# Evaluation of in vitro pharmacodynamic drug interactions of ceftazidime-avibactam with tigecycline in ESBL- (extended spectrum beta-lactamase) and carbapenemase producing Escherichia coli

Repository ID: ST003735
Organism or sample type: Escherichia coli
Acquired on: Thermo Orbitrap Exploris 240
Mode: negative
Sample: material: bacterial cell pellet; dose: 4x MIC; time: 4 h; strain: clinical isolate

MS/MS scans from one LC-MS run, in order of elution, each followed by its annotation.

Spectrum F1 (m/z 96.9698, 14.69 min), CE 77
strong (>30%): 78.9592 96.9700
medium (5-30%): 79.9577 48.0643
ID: Composition H2O4P-; not identified further. Possibly formed in the source.
Annotated peaks: m/z 96.9700 H2O4P- precursor | m/z 78.9592 O3P- loss of H2O

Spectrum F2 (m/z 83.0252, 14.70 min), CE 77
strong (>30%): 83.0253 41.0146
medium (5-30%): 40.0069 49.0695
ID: Composition C3H3N2O-; not identified further.
Chance of each structure for C3H4N2O [M-H]-: 1,3-Dihydroimidazol-2-one, O=c1[nH]cc[nH]1, p=0.28 | Cyanoacetamide, N#CCC(N)=O, p=0.05 | 4H-1,3-oxazol-5-imine, N=C1CN=CO1, p=0.04 | something else, p=0.63

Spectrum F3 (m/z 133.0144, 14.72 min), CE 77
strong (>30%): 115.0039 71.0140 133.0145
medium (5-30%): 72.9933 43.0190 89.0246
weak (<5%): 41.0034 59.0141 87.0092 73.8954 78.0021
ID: [M-H]- of Malic acid (C4H6O5); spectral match. O=C(O)CC(O)C(=O)O. (Organic acids and derivatives / Hydroxy acids and derivatives).
Annotated peaks: m/z 133.0145 C4H5O5- precursor | m/z 115.0039 C4H3O4- loss of H2O | m/z 89.0246 C3H5O3- loss of CO2 | m/z 87.0092 C3H3O3- loss of CH2O2 | m/z 72.9933 C2HO3- loss of C2H4O2 | m/z 71.0140 C3H3O2- loss of CH2O3 | m/z 59.0141 C2H3O2- acetate or sugar cross-ring ion | m/z 43.0190 C2H3O- loss of C2H2O4 | m/z 41.0034 C2HO- loss of C2H4O4

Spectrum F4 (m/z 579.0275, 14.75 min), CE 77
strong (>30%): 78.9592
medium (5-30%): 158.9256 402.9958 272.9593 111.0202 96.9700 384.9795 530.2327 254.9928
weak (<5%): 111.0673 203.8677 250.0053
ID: [M-H]- of C15H22N2O18P2. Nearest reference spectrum Uridine 5'-diphosphoglucuronic acid, O=C(O)C1OC(OP(=O)(O)OP(=O)(O)OCC2OC(n3ccc(O)nc3=O)C(O)C2O)C(O)C(O)C1O; the fit is partial, so an isomer is as likely. Belongs to Nucleosides, nucleotides, and analogues > Pyrimidine nucleotides.
Annotated peaks: m/z 402.9958 C9H13N2O12P2- | m/z 111.0202 C4H3N2O2- | m/z 96.9700 H2O4P- | m/z 78.9592 O3P-

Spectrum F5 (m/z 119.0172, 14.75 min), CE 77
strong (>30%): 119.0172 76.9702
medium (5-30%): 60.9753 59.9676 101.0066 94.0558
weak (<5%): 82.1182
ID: Best ion formula, uncertain: C4H7O2S-. Class: Sulfonyls.
Annotated peaks: m/z 119.0172 C4H7O2S- precursor | m/z 101.0066 C4H5OS- loss of H2O | m/z 76.9702 CHO2S- loss of C3H6 | m/z 60.9753 CHOS- loss of C3H6O

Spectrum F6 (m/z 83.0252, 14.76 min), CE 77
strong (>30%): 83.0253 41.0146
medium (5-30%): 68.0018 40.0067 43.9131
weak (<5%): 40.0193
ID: Ion C3H3N2O-, likely [M-H]- of C3H4N2O; structure open.
Annotated peaks: m/z 83.0253 C3H3N2O- precursor | m/z 68.0018 C2N2O-• | m/z 40.0193 C2H2N- loss of HNCO
Chance of each structure for C3H4N2O [M-H]-: N-cyanoacetamide, CC(=O)NC#N, p=0.43 | something else, p=0.57

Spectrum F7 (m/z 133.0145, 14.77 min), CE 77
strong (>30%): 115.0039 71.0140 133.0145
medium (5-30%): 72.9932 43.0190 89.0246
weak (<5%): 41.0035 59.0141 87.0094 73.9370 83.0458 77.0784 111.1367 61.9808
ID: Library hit: Malic acid; C4H6O5; [M-H]-; O=C(O)CC(O)C(=O)O. Compound class: Organic acids and derivatives > Hydroxy acids and derivatives.
Annotated peaks: m/z 133.0145 C4H5O5- precursor | m/z 115.0039 C4H3O4- loss of H2O | m/z 89.0246 C3H5O3- loss of CO2 | m/z 87.0094 C3H3O3- loss of CH2O2 | m/z 72.9932 C2HO3- loss of C2H4O2 | m/z 71.0140 C3H3O2- loss of CH2O3 | m/z 59.0141 C2H3O2- acetate or sugar cross-ring ion | m/z 43.0190 C2H3O- loss of C2H2O4 | m/z 41.0035 C2HO- loss of C2H4O4

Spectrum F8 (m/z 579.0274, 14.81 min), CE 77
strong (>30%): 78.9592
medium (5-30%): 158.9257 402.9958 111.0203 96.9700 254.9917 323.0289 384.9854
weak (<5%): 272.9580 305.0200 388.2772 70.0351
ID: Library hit: Uridine 5'-diphosphoglucuronic acid; C15H22N2O18P2; [M-H]-; O=C(O)C1OC(OP(=O)(O)OP(=O)(O)OCC2OC(n3ccc(O)nc3=O)C(O)C2O)C(O)C(O)C1O. No standard was run, so an isomer is possible. Belongs to Nucleosides, nucleotides, and analogues > Pyrimidine nucleotides.
Annotated peaks: m/z 402.9958 C9H13N2O12P2- | m/z 323.0289 C9H12N2O9P- | m/z 305.0200 C7H15O9P2- | m/z 254.9917 C6H8O9P- | m/z 111.0203 C4H3N2O2- | m/z 96.9700 H2O4P- | m/z 78.9592 O3P-

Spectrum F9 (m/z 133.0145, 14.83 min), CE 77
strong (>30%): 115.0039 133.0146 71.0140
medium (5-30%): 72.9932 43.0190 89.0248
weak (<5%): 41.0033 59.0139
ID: Neutral formula C4H6O5 ([M-H]-); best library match Malic acid, SMILES O=C(O)CC(O)C(=O)O. Belongs to Organic acids and derivatives / Hydroxy acids and derivatives.
Annotated peaks: m/z 133.0146 C4H5O5- precursor | m/z 115.0039 C4H3O4- loss of H2O | m/z 89.0248 C3H5O3- loss of CO2 | m/z 72.9932 C2HO3- loss of C2H4O2 | m/z 71.0140 C3H3O2- loss of CH2O3 | m/z 59.0139 C2H3O2- acetate or sugar cross-ring ion | m/z 43.0190 C2H3O- loss of C2H2O4 | m/z 41.0033 C2HO- loss of C2H4O4

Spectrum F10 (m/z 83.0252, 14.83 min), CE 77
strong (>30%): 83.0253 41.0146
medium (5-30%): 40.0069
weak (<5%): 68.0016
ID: Ion C3H3N2O-, likely [M-H]- of C3H4N2O; structure open.
Annotated peaks: m/z 83.0253 C3H3N2O- precursor | m/z 68.0016 C2N2O-•
Chance of each structure for C3H4N2O [M-H]-: N-cyanoacetamide, CC(=O)NC#N, p=0.43 | something else, p=0.57

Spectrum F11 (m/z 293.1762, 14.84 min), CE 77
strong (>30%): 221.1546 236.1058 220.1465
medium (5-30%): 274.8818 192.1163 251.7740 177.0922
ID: Formula only (level 4): ion C17H25O4-; adduct uncertain.
Annotated peaks: m/z 236.1058 C13H16O4-• | m/z 221.1546 C14H21O2- loss of C3H4O2 | m/z 220.1465 C14H20O2-• | m/z 177.0922 C11H13O2-

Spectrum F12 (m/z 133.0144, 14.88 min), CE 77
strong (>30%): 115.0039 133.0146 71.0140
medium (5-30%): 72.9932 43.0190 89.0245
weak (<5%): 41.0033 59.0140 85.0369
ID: C4H6O5, seen as [M-H]-. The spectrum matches Malic acid, C(=O)(O)CC(O)C(=O)O (MSI level 2). Isomers are not excluded. (Hydroxy acids and derivatives).
Annotated peaks: m/z 133.0146 C4H5O5- precursor | m/z 115.0039 C4H3O4- loss of H2O | m/z 89.0245 C3H5O3- loss of CO2 | m/z 72.9932 C2HO3- loss of C2H4O2 | m/z 71.0140 C3H3O2- loss of CH2O3 | m/z 59.0140 C2H3O2- acetate or sugar cross-ring ion | m/z 43.0190 C2H3O- loss of C2H2O4 | m/z 41.0033 C2HO- loss of C2H4O4

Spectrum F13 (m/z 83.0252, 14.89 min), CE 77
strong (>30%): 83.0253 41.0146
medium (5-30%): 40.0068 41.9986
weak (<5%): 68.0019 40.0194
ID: Ion C3H3N2O-, likely [M-H]- of C3H4N2O; structure open.
Annotated peaks: m/z 83.0253 C3H3N2O- precursor | m/z 68.0019 C2N2O-• | m/z 41.9986 CNO- loss of C2H3N | m/z 40.0194 C2H2N- loss of HNCO
Chance of each structure for C3H4N2O [M-H]-: N-cyanoacetamide, CC(=O)NC#N, p=0.43 | something else, p=0.57

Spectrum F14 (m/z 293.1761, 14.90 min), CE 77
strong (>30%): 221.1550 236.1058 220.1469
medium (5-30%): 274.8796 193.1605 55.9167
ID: Level 4: C17H25O4-.
Annotated peaks: m/z 236.1058 C13H16O4-• | m/z 221.1550 C14H21O2- loss of C3H4O2 | m/z 220.1469 C14H20O2-• | m/z 193.1605 C13H21O-

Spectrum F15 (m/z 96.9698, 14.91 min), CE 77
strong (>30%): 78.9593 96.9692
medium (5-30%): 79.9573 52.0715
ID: Composition H2O4P-; not identified further. Possibly formed in the source.
Annotated peaks: m/z 96.9692 H2O4P- precursor | m/z 78.9593 O3P- loss of H2O

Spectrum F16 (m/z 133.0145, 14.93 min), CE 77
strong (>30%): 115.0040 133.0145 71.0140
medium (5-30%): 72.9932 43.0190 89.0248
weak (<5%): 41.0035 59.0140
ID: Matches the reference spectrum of Malic acid. Formula C4H6O5, ion [M-H]-, structure O=C(O)CC(O)C(=O)O. Class: Organic acids and derivatives > Hydroxy acids and derivatives.
Annotated peaks: m/z 133.0145 C4H5O5- precursor | m/z 115.0040 C4H3O4- loss of H2O | m/z 89.0248 C3H5O3- loss of CO2 | m/z 72.9932 C2HO3- loss of C2H4O2 | m/z 71.0140 C3H3O2- loss of CH2O3 | m/z 59.0140 C2H3O2- acetate or sugar cross-ring ion | m/z 43.0190 C2H3O- loss of C2H2O4 | m/z 41.0035 C2HO- loss of C2H4O4

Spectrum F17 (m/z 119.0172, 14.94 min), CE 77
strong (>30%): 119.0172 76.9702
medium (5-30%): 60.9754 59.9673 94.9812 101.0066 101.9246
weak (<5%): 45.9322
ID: Best ion formula, uncertain: C4H7O2S-. Class: Sulfonyls.
Annotated peaks: m/z 119.0172 C4H7O2S- precursor | m/z 101.0066 C4H5OS- loss of H2O | m/z 76.9702 CHO2S- loss of C3H6 | m/z 60.9754 CHOS- loss of C3H6O

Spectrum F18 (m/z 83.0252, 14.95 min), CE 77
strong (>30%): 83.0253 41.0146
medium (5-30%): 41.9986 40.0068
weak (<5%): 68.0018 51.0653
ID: Ion C3H3N2O-, likely [M-H]- of C3H4N2O; structure open.
Annotated peaks: m/z 83.0253 C3H3N2O- precursor | m/z 68.0018 C2N2O-• | m/z 41.9986 CNO- loss of C2H3N
Chance of each structure for C3H4N2O [M-H]-: N-cyanoacetamide, CC(=O)NC#N, p=0.43 | something else, p=0.57

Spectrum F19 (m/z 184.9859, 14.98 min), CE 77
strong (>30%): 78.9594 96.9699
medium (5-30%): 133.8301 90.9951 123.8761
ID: Ion C3H6O7P-, likely [M-H]- of C3H7O7P; structure open.
Annotated peaks: m/z 96.9699 H2O4P- loss of C3H4O3 | m/z 78.9594 O3P-
Chance of each structure for C3H7O7P [M-H]-: 3-phosphoglyceric acid, O=C(O)C(O)COP(=O)(O)O, p=0.30 | 2-phosphoglyceric acid, O=C(O)C(CO)OP(=O)(O)O, p=0.30 | phosphono 2,3-dihydroxypropanoate, O=C(OP(=O)(O)O)C(O)CO, p=0.07 | something else, p=0.33

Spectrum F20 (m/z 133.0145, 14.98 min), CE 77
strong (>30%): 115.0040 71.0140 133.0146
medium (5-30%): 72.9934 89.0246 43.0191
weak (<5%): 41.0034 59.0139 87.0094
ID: [M-H]- of Malic acid (C4H6O5); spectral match. O=C(O)CC(O)C(=O)O. Class: Hydroxy acids and derivatives.
Annotated peaks: m/z 133.0146 C4H5O5- precursor | m/z 115.0040 C4H3O4- loss of H2O | m/z 89.0246 C3H5O3- loss of CO2 | m/z 87.0094 C3H3O3- loss of CH2O2 | m/z 72.9934 C2HO3- loss of C2H4O2 | m/z 71.0140 C3H3O2- loss of CH2O3 | m/z 59.0139 C2H3O2- acetate or sugar cross-ring ion | m/z 43.0191 C2H3O- loss of C2H2O4 | m/z 41.0034 C2HO- loss of C2H4O4

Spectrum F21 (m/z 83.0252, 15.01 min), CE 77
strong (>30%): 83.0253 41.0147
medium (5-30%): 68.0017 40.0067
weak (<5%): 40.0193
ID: Ion C3H3N2O-, likely [M-H]- of C3H4N2O; structure open.
Annotated peaks: m/z 83.0253 C3H3N2O- precursor | m/z 68.0017 C2N2O-• | m/z 40.0193 C2H2N- loss of HNCO
Chance of each structure for C3H4N2O [M-H]-: N-cyanoacetamide, CC(=O)NC#N, p=0.43 | something else, p=0.57

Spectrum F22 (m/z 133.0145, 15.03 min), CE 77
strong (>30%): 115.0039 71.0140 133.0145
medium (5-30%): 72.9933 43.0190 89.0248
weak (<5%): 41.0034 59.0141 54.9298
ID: [M-H]-, C4H6O5, C(C(=O)O)C(O)C(=O)O, Malic acid [level 2]. Class: Hydroxy acids and derivatives.
Annotated peaks: m/z 133.0145 C4H5O5- precursor | m/z 115.0039 C4H3O4- loss of H2O | m/z 89.0248 C3H5O3- loss of CO2 | m/z 72.9933 C2HO3- loss of C2H4O2 | m/z 71.0140 C3H3O2- loss of CH2O3 | m/z 59.0141 C2H3O2- acetate or sugar cross-ring ion | m/z 43.0190 C2H3O- loss of C2H2O4 | m/z 41.0034 C2HO- loss of C2H4O4

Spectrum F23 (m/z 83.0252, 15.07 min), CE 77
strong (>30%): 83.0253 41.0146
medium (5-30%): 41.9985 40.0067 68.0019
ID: Ion C3H3N2O-, likely [M-H]- of C3H4N2O; structure open.
Annotated peaks: m/z 83.0253 C3H3N2O- precursor | m/z 68.0019 C2N2O-• | m/z 41.9985 CNO- loss of C2H3N
Chance of each structure for C3H4N2O [M-H]-: N-cyanoacetamide, CC(=O)NC#N, p=0.43 | something else, p=0.57

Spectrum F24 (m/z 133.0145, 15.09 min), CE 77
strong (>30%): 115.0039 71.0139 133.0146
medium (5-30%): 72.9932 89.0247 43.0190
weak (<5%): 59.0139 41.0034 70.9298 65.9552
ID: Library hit: Malic acid; C4H6O5; [M-H]-; O=C(O)CC(O)C(=O)O. (Organic acids and derivatives / Hydroxy acids and derivatives).
Annotated peaks: m/z 133.0146 C4H5O5- precursor | m/z 115.0039 C4H3O4- loss of H2O | m/z 89.0247 C3H5O3- loss of CO2 | m/z 72.9932 C2HO3- loss of C2H4O2 | m/z 71.0139 C3H3O2- loss of CH2O3 | m/z 59.0139 C2H3O2- acetate or sugar cross-ring ion | m/z 43.0190 C2H3O- loss of C2H2O4 | m/z 41.0034 C2HO- loss of C2H4O4

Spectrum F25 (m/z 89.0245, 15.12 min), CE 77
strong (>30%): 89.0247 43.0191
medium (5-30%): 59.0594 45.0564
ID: Composition C3H5O3-; not identified further.
Annotated peaks: m/z 89.0247 C3H5O3- precursor | m/z 43.0191 C2H3O- loss of CH2O2
